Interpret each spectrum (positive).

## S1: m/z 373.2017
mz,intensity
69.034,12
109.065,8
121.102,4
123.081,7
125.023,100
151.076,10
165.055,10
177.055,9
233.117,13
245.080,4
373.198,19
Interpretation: Ion formula C22H29O5+; adduct and structure open. Estimated probability 1.00. Retention 633 s.
Annotated peaks: 373.198 C22H29O5+ precursor; 245.080 C14H13O4+; 233.117 C14H17O3+; 177.055 C10H9O3+; 165.055 C9H9O3+; 151.076 C9H11O2+; 125.023 C6H5O3+; 123.081 C8H11O+; 121.102 C9H13+; 109.065 C7H9O+; 69.034 C4H5O+

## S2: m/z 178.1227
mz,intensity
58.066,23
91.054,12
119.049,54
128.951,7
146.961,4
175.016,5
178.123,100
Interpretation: Ion formula C11H16NO+; adduct and structure open. Estimated probability 1.00. Retention 594 s.
Annotated peaks: 178.123 C11H16NO+ precursor; 119.049 C8H7O+ loss of C3H9N; 91.054 C7H7+ loss of C4H9NO; 58.066 C3H8N+
Possible structures for C11H16NO [M]+ (probability): (3-formylphenyl)methyl-trimethylazanium, C[N+](C)(C)Cc1cccc(C=O)c1 (34%); (2-formylphenyl)methyl-trimethylazanium, C[N+](C)(C)Cc1ccccc1C=O (27%); trimethyl(phenacyl)azanium, C[N+](C)(C)CC(=O)c1ccccc1 (16%); (4-formylphenyl)methyl-trimethylazanium, C[N+](C)(C)Cc1ccc(C=O)cc1 (4%); not listed (19%)

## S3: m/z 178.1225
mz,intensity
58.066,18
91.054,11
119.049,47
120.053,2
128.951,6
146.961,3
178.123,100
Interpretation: Ion formula C11H16NO+; adduct and structure open. Class: Benzene and substituted derivatives. Estimated probability 1.00. Retention 606 s.
Annotated peaks: 178.123 C11H16NO+ precursor; 119.049 C8H7O+ loss of C3H9N; 91.054 C7H7+ loss of C4H9NO; 58.066 C3H8N+
Possible structures for C11H16NO [M]+ (probability): (3-formylphenyl)methyl-trimethylazanium, C[N+](C)(C)Cc1cccc(C=O)c1 (34%); (2-formylphenyl)methyl-trimethylazanium, C[N+](C)(C)Cc1ccccc1C=O (27%); trimethyl(phenacyl)azanium, C[N+](C)(C)CC(=O)c1ccccc1 (16%); (4-formylphenyl)methyl-trimethylazanium, C[N+](C)(C)Cc1ccc(C=O)cc1 (4%); not listed (19%)

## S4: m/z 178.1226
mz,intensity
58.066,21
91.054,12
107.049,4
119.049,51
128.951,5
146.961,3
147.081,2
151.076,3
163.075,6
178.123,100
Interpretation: Ion formula C11H16NO+; adduct and structure open. Estimated probability 1.00. Retention 643 s.
Annotated peaks: 178.123 C11H16NO+ precursor; 147.081 C10H11O+ loss of CH5N; 119.049 C8H7O+ loss of C3H9N; 107.049 C7H7O+ loss of C4H9N; 91.054 C7H7+ loss of C4H9NO; 58.066 C3H8N+
Possible structures for C11H16NO [M]+ (probability): (3-formylphenyl)methyl-trimethylazanium, C[N+](C)(C)Cc1cccc(C=O)c1 (34%); (2-formylphenyl)methyl-trimethylazanium, C[N+](C)(C)Cc1ccccc1C=O (27%); trimethyl(phenacyl)azanium, C[N+](C)(C)CC(=O)c1ccccc1 (16%); (4-formylphenyl)methyl-trimethylazanium, C[N+](C)(C)Cc1ccc(C=O)cc1 (4%); not listed (19%)

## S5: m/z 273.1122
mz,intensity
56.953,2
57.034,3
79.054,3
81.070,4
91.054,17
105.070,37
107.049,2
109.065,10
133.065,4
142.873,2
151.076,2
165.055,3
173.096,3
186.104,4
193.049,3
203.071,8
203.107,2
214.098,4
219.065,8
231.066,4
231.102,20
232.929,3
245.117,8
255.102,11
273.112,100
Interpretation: Ion formula C16H17O4+; adduct and structure open. Estimated probability 0.99. Retention 624 s.
Annotated peaks: 273.112 C16H17O4+ precursor; 255.102 C16H15O3+ loss of H2O; 245.117 C15H17O3+ loss of CO; 231.102 C14H15O3+ loss of C2H2O; 231.066 C13H11O4+ loss of C3H6; 219.065 C12H11O4+ loss of C4H6; 214.098 C14H14O2+•; 203.107 C13H15O2+ loss of C3H2O2; 203.071 C12H11O3+ loss of C4H6O; 193.049 C10H9O4+ loss of C6H8; 173.096 C12H13O+; 165.055 C9H9O3+; 151.076 C9H11O2+; 133.065 C9H9O+; 109.065 C7H9O+; 107.049 C7H7O+; 105.070 C8H9+; 91.054 C7H7+; 81.070 C6H9+; 79.054 C6H7+; 57.034 C3H5O+

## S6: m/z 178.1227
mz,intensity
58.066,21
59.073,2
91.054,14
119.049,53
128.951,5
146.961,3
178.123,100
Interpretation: Ion formula C11H16NO+; adduct and structure open. Class: Benzene and substituted derivatives. Estimated probability 1.00. Retention 617 s.
Annotated peaks: 178.123 C11H16NO+ precursor; 119.049 C8H7O+ loss of C3H9N; 91.054 C7H7+ loss of C4H9NO; 58.066 C3H8N+
Possible structures for C11H16NO [M]+ (probability): (3-formylphenyl)methyl-trimethylazanium, C[N+](C)(C)Cc1cccc(C=O)c1 (34%); (2-formylphenyl)methyl-trimethylazanium, C[N+](C)(C)Cc1ccccc1C=O (27%); trimethyl(phenacyl)azanium, C[N+](C)(C)CC(=O)c1ccccc1 (16%); (4-formylphenyl)methyl-trimethylazanium, C[N+](C)(C)Cc1ccc(C=O)cc1 (4%); not listed (19%)

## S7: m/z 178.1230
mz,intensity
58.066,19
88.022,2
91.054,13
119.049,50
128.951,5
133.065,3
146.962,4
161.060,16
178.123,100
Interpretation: Ion formula C11H16NO+; adduct and structure open. Estimated probability 1.00. Retention 632 s.
Annotated peaks: 178.123 C11H16NO+ precursor; 133.065 C9H9O+ loss of C2H7N; 119.049 C8H7O+ loss of C3H9N; 91.054 C7H7+ loss of C4H9NO; 58.066 C3H8N+
Possible structures for C11H16NO [M]+ (probability): (3-formylphenyl)methyl-trimethylazanium, C[N+](C)(C)Cc1cccc(C=O)c1 (34%); (2-formylphenyl)methyl-trimethylazanium, C[N+](C)(C)Cc1ccccc1C=O (27%); trimethyl(phenacyl)azanium, C[N+](C)(C)CC(=O)c1ccccc1 (16%); (4-formylphenyl)methyl-trimethylazanium, C[N+](C)(C)Cc1ccc(C=O)cc1 (4%); not listed (19%)

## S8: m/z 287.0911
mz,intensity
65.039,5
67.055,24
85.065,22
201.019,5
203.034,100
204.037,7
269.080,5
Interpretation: Ion formula C16H15O5+; adduct and structure open. Class: Coumarins and derivatives. Estimated probability 1.00. Retention 588 s.
Annotated peaks: 269.080 C16H13O4+ loss of H2O; 203.034 C11H7O4+ loss of C5H8O; 85.065 C5H9O+; 67.055 C5H7+; 65.039 C5H5+

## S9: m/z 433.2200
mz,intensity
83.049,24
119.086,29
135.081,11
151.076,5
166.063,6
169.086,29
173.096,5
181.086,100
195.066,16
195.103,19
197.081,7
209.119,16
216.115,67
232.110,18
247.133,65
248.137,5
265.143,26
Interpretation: C24H32O7, seen as [M+H]+. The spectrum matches 3,4-dimethyl-2,5-bis(3,4,5-trimethoxyphenyl)oxolane, COc1cc(C2OC(c3cc(OC)c(OC)c(OC)c3)C(C)C2C)cc(OC)c1OC (MSI level 2). Retention 645 s.
Annotated peaks: 265.143 C15H21O4+; 247.133 C15H19O3+; 232.110 C14H16O3+•; 216.115 C14H16O2+•; 197.081 C10H13O4+; 195.066 C10H11O4+; 181.086 C10H13O3+; 173.096 C12H13O+; 169.086 C9H13O3+; 151.076 C9H11O2+

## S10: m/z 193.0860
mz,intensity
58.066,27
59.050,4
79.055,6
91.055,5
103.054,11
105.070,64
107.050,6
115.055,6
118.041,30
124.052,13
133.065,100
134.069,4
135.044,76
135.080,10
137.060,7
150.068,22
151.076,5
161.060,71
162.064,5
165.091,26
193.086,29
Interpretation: Ion formula C11H13O3+; adduct and structure open. Estimated probability 0.99. Retention 632 s.
Annotated peaks: 193.086 C11H13O3+ precursor; 165.091 C10H13O2+ loss of CO; 161.060 C10H9O2+ loss of CH4O; 151.076 C9H11O2+ loss of C2H2O; 150.068 C9H10O2+•; 137.060 C8H9O2+ loss of C3H4O; 135.080 C9H11O+ loss of C2H2O2; 135.044 C8H7O2+ loss of C3H6O; 133.065 C9H9O+ loss of C2H4O2; 124.052 C7H8O2+•; 118.041 C8H6O+•; 115.055 C9H7+ loss of C2H6O3; 107.050 C7H7O+ loss of C4H6O2; 105.070 C8H9+ loss of C3H4O3; 103.054 C8H7+ loss of C3H6O3; 91.055 C7H7+; 79.055 C6H7+; 59.050 C3H7O+

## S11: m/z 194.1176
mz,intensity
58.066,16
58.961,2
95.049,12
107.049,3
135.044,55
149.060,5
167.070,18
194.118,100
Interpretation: Ion formula C11H16NO2+; adduct and structure open. Estimated probability 0.97. Retention 585 s.
Annotated peaks: 194.118 C11H16NO2+ precursor; 149.060 C9H9O2+ loss of C2H7N; 135.044 C8H7O2+ loss of C3H9N; 107.049 C7H7O+ loss of C4H9NO; 95.049 C6H7O+ loss of C5H9NO; 58.066 C3H8N+

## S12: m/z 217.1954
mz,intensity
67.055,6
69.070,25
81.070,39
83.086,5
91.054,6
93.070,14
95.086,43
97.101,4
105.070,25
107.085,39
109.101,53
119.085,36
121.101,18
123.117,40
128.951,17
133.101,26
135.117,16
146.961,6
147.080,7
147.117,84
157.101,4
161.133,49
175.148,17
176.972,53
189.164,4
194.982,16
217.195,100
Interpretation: Ion formula C16H25+; adduct and structure open. Estimated probability 1.00. Retention 589 s.
Annotated peaks: 217.195 C16H25+ precursor; 189.164 C14H21+ loss of C2H4; 175.148 C13H19+ loss of C3H6; 161.133 C12H17+ loss of C4H8; 147.117 C11H15+ loss of C5H10; 135.117 C10H15+ loss of C6H10; 133.101 C10H13+ loss of C6H12; 123.117 C9H15+ loss of C7H10; 121.101 C9H13+ loss of C7H12; 119.085 C9H11+ loss of C7H14; 109.101 C8H13+; 107.085 C8H11+; 105.070 C8H9+; 97.101 C7H13+; 95.086 C7H11+; 93.070 C7H9+; 91.054 C7H7+; 83.086 C6H11+; 81.070 C6H9+; 69.070 C5H9+; 67.055 C5H7+

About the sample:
Instrument: Q-Exactive plus
This injection: run type: standard; dose: concentration level 1; method: MS1 resolution 17K, TOP8; material: NIH standard mixture
Title: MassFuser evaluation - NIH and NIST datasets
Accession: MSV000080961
